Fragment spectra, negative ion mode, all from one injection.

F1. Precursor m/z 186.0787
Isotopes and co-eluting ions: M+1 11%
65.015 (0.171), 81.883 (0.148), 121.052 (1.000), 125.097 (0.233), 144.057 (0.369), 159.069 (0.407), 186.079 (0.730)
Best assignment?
C9H8N5-; most likely C9H9N5 as [M-H]-. No structure assigned. Eluted at 1.3 min. CE 77.
Peaks:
- 186.079: C9H8N5- precursor
- 159.069: C8H7N4- (loss of HCN)
- 144.057: C8H6N3- (loss of CH2N2)
- 121.052: C5H5N4- (loss of C4H3N)
- 65.015: C3HN2-

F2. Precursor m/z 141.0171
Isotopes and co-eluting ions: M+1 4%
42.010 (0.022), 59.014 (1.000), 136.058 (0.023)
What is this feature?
Ion formula C4H6NaO4-; adduct and structure open. This ion alone may not settle the call. Eluted at 1.3 min. CE 77.
Peaks:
- 59.014: C2H3O2- (loss of C2H3NaO2)

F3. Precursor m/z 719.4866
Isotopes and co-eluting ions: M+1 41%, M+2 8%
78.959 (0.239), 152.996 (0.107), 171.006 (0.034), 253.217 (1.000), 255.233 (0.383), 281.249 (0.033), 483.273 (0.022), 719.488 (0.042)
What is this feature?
[M-H]- of PG 16:0_16:1, C38H73O10P (rule-based lipid annotation). Eluted at 1.4 min. CE 77.
Peaks:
- 719.488: C38H72O10P- precursor
- 255.233: C16H31O2-
- 253.217: C16H29O2-
- 152.996: C3H6O5P-
- 78.959: O3P-

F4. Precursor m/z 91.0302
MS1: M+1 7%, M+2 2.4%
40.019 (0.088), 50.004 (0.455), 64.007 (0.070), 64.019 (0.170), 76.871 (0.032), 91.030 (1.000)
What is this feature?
Ion formula C5H3N2-; adduct and structure open. Eluted at 1.4 min. CE 77.
Peaks:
- 91.030: C5H3N2- precursor
- 64.019: C4H2N- (loss of HCN)
- 64.007: C3N2-•
- 50.004: C3N- (loss of C2H3N)

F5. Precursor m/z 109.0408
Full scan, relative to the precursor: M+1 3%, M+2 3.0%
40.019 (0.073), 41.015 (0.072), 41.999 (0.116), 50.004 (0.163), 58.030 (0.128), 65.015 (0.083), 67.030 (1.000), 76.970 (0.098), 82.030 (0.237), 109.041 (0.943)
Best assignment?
C5H5N2O-; most likely C5H6N2O as [M-H]-. No structure assigned. Eluted at 1.4 min. CE 77.
Chance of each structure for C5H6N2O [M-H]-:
- N-[(Z)-2-cyanoethenyl]acetamide, CC(=O)NC=CC#N, p=0.31
- N-(1-cyanoethenyl)acetamide, C=C(C#N)NC(C)=O, p=0.08
- none of these, p=0.61
Peaks:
- 109.041: C5H5N2O- precursor
- 82.030: C4H4NO- (loss of HCN)
- 67.030: C3H3N2- (loss of C2H2O)
- 65.015: C3HN2- (loss of C2H4O)
- 50.004: C3N- (loss of C2H5NO)
- 41.999: CNO- (loss of C4H5N)
- 40.019: C2H2N- (loss of C3H3NO)

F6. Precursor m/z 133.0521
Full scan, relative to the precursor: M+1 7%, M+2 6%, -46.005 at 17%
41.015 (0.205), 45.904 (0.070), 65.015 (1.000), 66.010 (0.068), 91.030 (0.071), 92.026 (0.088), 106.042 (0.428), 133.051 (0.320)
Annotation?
Ion formula C6H5N4-; adduct and structure open. Eluted at 1.4 min. CE 77.
Peaks:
- 133.051: C6H5N4- precursor
- 106.042: C5H4N3- (loss of HCN)
- 92.026: C4H2N3- (loss of C2H3N)
- 91.030: C5H3N2- (loss of CH2N2)
- 65.015: C3HN2- (loss of C3H4N2)

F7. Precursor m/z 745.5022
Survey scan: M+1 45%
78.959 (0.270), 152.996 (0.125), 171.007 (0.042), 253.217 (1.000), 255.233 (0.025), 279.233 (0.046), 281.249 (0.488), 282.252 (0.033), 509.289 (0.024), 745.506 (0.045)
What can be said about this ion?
[M-H]- of PG 16:1_18:1, C40H75O10P (rule-based lipid annotation). Eluted at 1.4 min. CE 77.
Peaks:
- 745.506: C40H74O10P- precursor
- 281.249: C18H33O2-
- 279.233: C18H31O2-
- 253.217: C16H29O2-
- 171.007: C3H8O6P-
- 152.996: C3H6O5P-
- 78.959: O3P-

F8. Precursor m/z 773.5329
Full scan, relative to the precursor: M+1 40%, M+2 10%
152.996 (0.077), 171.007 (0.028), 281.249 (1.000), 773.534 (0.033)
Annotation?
Head-group and chain ions give phosphatidylglycerol (or its isomer BMP): PG 18:1_18:1, C42H79O10P, [M-H]-. Eluted at 1.4 min. CE 77.
Peaks:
- 773.534: C42H78O10P- precursor
- 281.249: C18H33O2-
- 152.996: C3H6O5P-

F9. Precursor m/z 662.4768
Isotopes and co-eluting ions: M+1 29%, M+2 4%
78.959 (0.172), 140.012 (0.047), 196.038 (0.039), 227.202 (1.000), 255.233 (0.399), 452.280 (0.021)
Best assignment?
PE 14:0_16:0, C35H70NO8P, [M-H]-; phosphatidylethanolamine by its class-specific fragments. Eluted at 1.4 min. CE 77.
Peaks:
- 255.233: C16H31O2-
- 227.202: C14H27O2-
- 140.012: C2H7NO4P-
- 78.959: O3P-

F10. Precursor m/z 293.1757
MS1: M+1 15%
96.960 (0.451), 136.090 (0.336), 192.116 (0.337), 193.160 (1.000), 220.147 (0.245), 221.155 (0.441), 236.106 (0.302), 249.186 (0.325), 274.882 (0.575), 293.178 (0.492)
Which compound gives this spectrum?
No annotation. Eluted at 1.4 min. CE 77.

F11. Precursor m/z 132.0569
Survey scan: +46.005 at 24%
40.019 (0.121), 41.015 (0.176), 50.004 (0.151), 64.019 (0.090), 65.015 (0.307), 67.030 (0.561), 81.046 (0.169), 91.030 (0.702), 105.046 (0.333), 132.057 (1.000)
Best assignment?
C7H6N3-; most likely C7H7N3 as [M-H]-. No structure assigned. Eluted at 1.4 min. CE 77.
Chance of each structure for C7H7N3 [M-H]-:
- imidazo[1,2-a]pyridin-5-amine, Nc1cccc2nccn12, p=0.09
- 1-(1H-pyrrol-2-yl)imidazole, c1c[nH]c(-n2ccnc2)c1, p=0.08
- 1-(1H-pyrrol-3-yl)imidazole, c1cn(-c2cc[nH]c2)cn1, p=0.03
- none of these, p=0.80
Peaks:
- 132.057: C7H6N3- precursor
- 105.046: C6H5N2- (loss of HCN)
- 91.030: C5H3N2- (loss of C2H3N)
- 67.030: C3H3N2- (loss of C4H3N)
- 65.015: C3HN2- (loss of C4H5N)
- 64.019: C4H2N- (loss of C3H4N2)
- 50.004: C3N- (loss of C4H6N2)
- 40.019: C2H2N- (loss of C5H4N2)

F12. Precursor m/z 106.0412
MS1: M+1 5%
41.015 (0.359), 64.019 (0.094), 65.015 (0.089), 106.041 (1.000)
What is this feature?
Ion formula C5H4N3-; adduct and structure open. Eluted at 1.4 min. CE 77.
Peaks:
- 106.041: C5H4N3- precursor
- 65.015: C3HN2- (loss of C2H3N)
- 64.019: C4H2N- (loss of CH2N2)

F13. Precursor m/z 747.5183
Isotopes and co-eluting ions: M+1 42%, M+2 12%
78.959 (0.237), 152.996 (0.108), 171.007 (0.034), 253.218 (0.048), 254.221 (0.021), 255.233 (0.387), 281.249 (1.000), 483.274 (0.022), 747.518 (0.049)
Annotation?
Head-group and chain ions give phosphatidylglycerol (or its isomer BMP): PG 16:0_18:1, C40H77O10P, [M-H]-. Eluted at 1.4 min. CE 77.
Peaks:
- 747.518: C40H76O10P- precursor
- 281.249: C18H33O2-
- 255.233: C16H31O2-
- 253.218: C16H29O2-
- 152.996: C3H6O5P-
- 78.959: O3P-

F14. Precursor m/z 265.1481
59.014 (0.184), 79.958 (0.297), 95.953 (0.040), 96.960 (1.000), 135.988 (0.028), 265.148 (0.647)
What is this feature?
[M-H]- of C12H26O4S: Dodecyl sulfate, CCCCCCCCCCCCOS(=O)(=O)O, or an isomer much like it. Class: Organic sulfuric acids and derivatives. Eluted at 1.4 min. CE 77.
Chance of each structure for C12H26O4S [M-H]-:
- Dodecyl sulfate, CCCCCCCCCCCCOS(=O)(=O)O, p=0.90
- none of these, p=0.10
Peaks:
- 265.148: C12H25O4S- precursor
- 96.960: HO4S-
- 59.014: C2H3O2-

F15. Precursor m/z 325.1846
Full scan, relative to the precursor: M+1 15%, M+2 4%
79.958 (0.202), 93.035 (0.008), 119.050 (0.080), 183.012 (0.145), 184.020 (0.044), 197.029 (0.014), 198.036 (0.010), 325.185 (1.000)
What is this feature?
C18H29O3S-; most likely C18H30O3S as [M-H]-. No structure assigned. Class: Benzene and substituted derivatives. Eluted at 1.4 min. CE 77.
Chance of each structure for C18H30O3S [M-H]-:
- 4-dodecan-3-ylbenzenesulfonic acid, CCCCCCCCCC(CC)c1ccc(S(=O)(=O)O)cc1, p=0.14
- 2-dodecan-3-ylbenzenesulfonic acid, CCCCCCCCCC(CC)c1ccccc1S(=O)(=O)O, p=0.05
- 4-dodecan-2-ylbenzenesulfonic acid, CCCCCCCCCCC(C)c1ccc(S(=O)(=O)O)cc1, p=0.05
- none of these, p=0.76
Peaks:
- 325.185: C18H29O3S- precursor
- 197.029: C9H9O3S-
- 184.020: C8H8O3S-•
- 183.012: C8H7O3S-
- 119.050: C8H7O-
- 93.035: C6H5O-

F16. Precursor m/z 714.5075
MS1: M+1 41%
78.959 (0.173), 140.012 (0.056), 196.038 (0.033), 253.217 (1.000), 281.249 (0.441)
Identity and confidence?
[M-H]- of PE 16:1_18:1, C39H74NO8P (rule-based lipid annotation). Eluted at 1.4 min. CE 77.
Peaks:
- 281.249: C18H33O2-
- 253.217: C16H29O2-
- 140.012: C2H7NO4P-
- 78.959: O3P-

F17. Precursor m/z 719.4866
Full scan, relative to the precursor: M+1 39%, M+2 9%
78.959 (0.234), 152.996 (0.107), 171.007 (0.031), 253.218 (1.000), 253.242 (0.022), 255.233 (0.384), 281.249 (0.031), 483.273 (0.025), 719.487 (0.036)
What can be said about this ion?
Fragments are those of a phosphatidylglycerol (or its isomer BMP). Mass fits PG 16:0_16:1, C38H73O10P, as [M-H]-. Eluted at 1.4 min. CE 77.
Peaks:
- 719.487: C38H72O10P- precursor
- 255.233: C16H31O2-
- 253.218: C16H29O2-
- 152.996: C3H6O5P-
- 78.959: O3P-

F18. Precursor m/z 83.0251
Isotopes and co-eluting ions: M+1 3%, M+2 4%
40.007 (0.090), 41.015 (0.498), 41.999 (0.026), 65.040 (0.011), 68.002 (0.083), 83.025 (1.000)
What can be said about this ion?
C3H3N2O-; most likely C3H4N2O as [M-H]-. No structure assigned. Eluted at 1.4 min. CE 77.
Chance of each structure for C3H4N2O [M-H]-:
- N-cyanoacetamide, CC(=O)NC#N, p=0.43
- none of these, p=0.57
Peaks:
- 83.025: C3H3N2O- precursor
- 68.002: C2N2O-•
- 41.999: CNO- (loss of C2H3N)

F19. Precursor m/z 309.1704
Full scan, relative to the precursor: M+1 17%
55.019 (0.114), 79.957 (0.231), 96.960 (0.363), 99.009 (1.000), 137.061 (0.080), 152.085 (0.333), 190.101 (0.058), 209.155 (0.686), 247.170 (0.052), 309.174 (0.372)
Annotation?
Ion formula C17H25O5-; adduct and structure open. Eluted at 1.4 min. CE 77.
Peaks:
- 309.174: C17H25O5- precursor
- 209.155: C13H21O2-
- 152.085: C9H12O2-•
- 137.061: C8H9O2-
- 99.009: C4H3O3-
- 55.019: C3H3O-

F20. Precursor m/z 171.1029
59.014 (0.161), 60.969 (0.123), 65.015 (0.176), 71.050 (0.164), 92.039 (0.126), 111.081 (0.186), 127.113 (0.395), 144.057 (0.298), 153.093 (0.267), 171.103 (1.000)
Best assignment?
Ion formula C9H15O3-; adduct and structure open. Eluted at 1.4 min. CE 77.
Peaks:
- 171.103: C9H15O3- precursor
- 153.093: C9H13O2- (loss of H2O)
- 127.113: C8H15O- (loss of CO2)
- 111.081: C7H11O- (loss of C2H4O2)
- 71.050: C4H7O-
- 59.014: C2H3O2-

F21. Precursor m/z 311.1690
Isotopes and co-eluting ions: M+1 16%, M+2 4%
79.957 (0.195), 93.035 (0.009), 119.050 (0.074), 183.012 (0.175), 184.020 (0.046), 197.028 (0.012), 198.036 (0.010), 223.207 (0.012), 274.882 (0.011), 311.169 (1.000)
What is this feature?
C17H27O3S-; most likely C17H28O3S as [M-H]-. No structure assigned. Class: Benzene and substituted derivatives. Eluted at 1.4 min. CE 77.
Chance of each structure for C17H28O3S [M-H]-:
- 4-undecan-3-ylbenzenesulfonic acid, CCCCCCCCC(CC)c1ccc(S(=O)(=O)O)cc1, p=0.14
- 4-undecan-2-ylbenzenesulfonic acid, CCCCCCCCCC(C)c1ccc(S(=O)(=O)O)cc1, p=0.08
- none of these, p=0.78
Peaks:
- 311.169: C17H27O3S- precursor
- 223.207: C15H27O- (loss of C2O2S)
- 197.028: C9H9O3S-
- 184.020: C8H8O3S-•
- 183.012: C8H7O3S-
- 119.050: C8H7O-
- 93.035: C6H5O-

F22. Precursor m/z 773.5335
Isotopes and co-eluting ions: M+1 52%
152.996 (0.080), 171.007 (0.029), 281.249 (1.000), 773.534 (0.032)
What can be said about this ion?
Lipid: PG 18:1_18:1 (C42H79O10P, [M-H]-). Eluted at 1.4 min. CE 77.
Peaks:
- 773.534: C42H78O10P- precursor
- 281.249: C18H33O2-
- 152.996: C3H6O5P-

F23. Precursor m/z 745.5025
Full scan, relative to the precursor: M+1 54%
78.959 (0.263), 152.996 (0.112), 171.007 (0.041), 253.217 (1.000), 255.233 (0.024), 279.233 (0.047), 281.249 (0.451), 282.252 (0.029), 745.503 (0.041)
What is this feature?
[M-H]- of PG 16:1_18:1, C40H75O10P (rule-based lipid annotation). Eluted at 1.4 min. CE 77.
Peaks:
- 745.503: C40H74O10P- precursor
- 281.249: C18H33O2-
- 279.233: C18H31O2-
- 253.217: C16H29O2-
- 171.007: C3H8O6P-
- 152.996: C3H6O5P-
- 78.959: O3P-

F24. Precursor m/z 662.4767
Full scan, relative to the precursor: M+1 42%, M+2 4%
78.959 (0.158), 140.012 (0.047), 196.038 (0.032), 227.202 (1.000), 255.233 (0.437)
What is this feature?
PE 14:0_16:0, C35H70NO8P, [M-H]-; phosphatidylethanolamine by its class-specific fragments. Eluted at 1.4 min. CE 77.
Peaks:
- 255.233: C16H31O2-
- 227.202: C14H27O2-
- 140.012: C2H7NO4P-
- 78.959: O3P-

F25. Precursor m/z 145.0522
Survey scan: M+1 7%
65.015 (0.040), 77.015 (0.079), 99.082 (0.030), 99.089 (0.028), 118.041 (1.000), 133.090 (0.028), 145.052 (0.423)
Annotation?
C7H5N4-; most likely C7H6N4 as [M-H]-. No structure assigned. Eluted at 1.4 min. CE 77.
Peaks:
- 145.052: C7H5N4- precursor
- 118.041: C6H4N3- (loss of HCN)
- 77.015: C4HN2- (loss of C3H4N2)

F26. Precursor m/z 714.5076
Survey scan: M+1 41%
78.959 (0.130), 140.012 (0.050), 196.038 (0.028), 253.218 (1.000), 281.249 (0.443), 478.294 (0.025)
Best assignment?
Level 3: PE 16:1_18:1 | C39H74NO8P | [M-H]-. Chain lengths come from the fragments; sn-positions and double-bond positions are open. Eluted at 1.5 min. CE 77.
Peaks:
- 281.249: C18H33O2-
- 253.218: C16H29O2-
- 140.012: C2H7NO4P-
- 78.959: O3P-

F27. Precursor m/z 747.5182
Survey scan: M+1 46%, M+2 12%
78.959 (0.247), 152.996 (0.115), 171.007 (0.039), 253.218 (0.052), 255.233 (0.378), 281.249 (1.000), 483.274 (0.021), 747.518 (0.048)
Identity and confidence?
phosphatidylglycerol (or its isomer BMP); PG 16:0_18:1; C40H77O10P; [M-H]-. Eluted at 1.5 min. CE 77.
Peaks:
- 747.518: C40H76O10P- precursor
- 281.249: C18H33O2-
- 255.233: C16H31O2-
- 253.218: C16H29O2-
- 152.996: C3H6O5P-
- 78.959: O3P-

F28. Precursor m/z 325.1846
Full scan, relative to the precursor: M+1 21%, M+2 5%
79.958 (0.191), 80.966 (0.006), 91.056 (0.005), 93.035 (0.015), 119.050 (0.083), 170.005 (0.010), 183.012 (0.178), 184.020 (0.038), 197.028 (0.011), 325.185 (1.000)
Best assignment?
C18H29O3S-; most likely C18H30O3S as [M-H]-. No structure assigned. Class: Benzene and substituted derivatives. Eluted at 1.5 min. CE 77.
Chance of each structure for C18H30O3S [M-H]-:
- 4-dodecan-3-ylbenzenesulfonic acid, CCCCCCCCCC(CC)c1ccc(S(=O)(=O)O)cc1, p=0.14
- 2-dodecan-3-ylbenzenesulfonic acid, CCCCCCCCCC(CC)c1ccccc1S(=O)(=O)O, p=0.05
- 4-dodecan-2-ylbenzenesulfonic acid, CCCCCCCCCCC(C)c1ccc(S(=O)(=O)O)cc1, p=0.05
- none of these, p=0.76
Peaks:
- 325.185: C18H29O3S- precursor
- 197.028: C9H9O3S-
- 184.020: C8H8O3S-•
- 183.012: C8H7O3S-
- 119.050: C8H7O-
- 93.035: C6H5O-

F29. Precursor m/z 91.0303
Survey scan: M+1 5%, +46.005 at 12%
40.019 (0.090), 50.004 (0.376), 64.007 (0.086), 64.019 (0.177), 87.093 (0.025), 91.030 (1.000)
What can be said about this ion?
Ion formula C5H3N2-; adduct and structure open. Eluted at 1.5 min. CE 77.
Peaks:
- 91.030: C5H3N2- precursor
- 64.019: C4H2N- (loss of HCN)
- 64.007: C3N2-•
- 50.004: C3N- (loss of C2H3N)

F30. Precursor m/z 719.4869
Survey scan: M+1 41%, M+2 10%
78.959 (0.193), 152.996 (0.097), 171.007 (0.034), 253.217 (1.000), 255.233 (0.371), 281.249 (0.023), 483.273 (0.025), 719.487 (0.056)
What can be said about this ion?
Fragments are those of a phosphatidylglycerol (or its isomer BMP). Mass fits PG 16:0_16:1, C38H73O10P, as [M-H]-. Eluted at 1.5 min. CE 77.
Peaks:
- 719.487: C38H72O10P- precursor
- 255.233: C16H31O2-
- 253.217: C16H29O2-
- 152.996: C3H6O5P-
- 78.959: O3P-

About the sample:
Organism: Escherichia coli
MS platform: Thermo Orbitrap Exploris 240
This injection: dose: 4x MIC; time: 4 h; material: bacterial cell pellet; strain: clinical isolate
Dataset: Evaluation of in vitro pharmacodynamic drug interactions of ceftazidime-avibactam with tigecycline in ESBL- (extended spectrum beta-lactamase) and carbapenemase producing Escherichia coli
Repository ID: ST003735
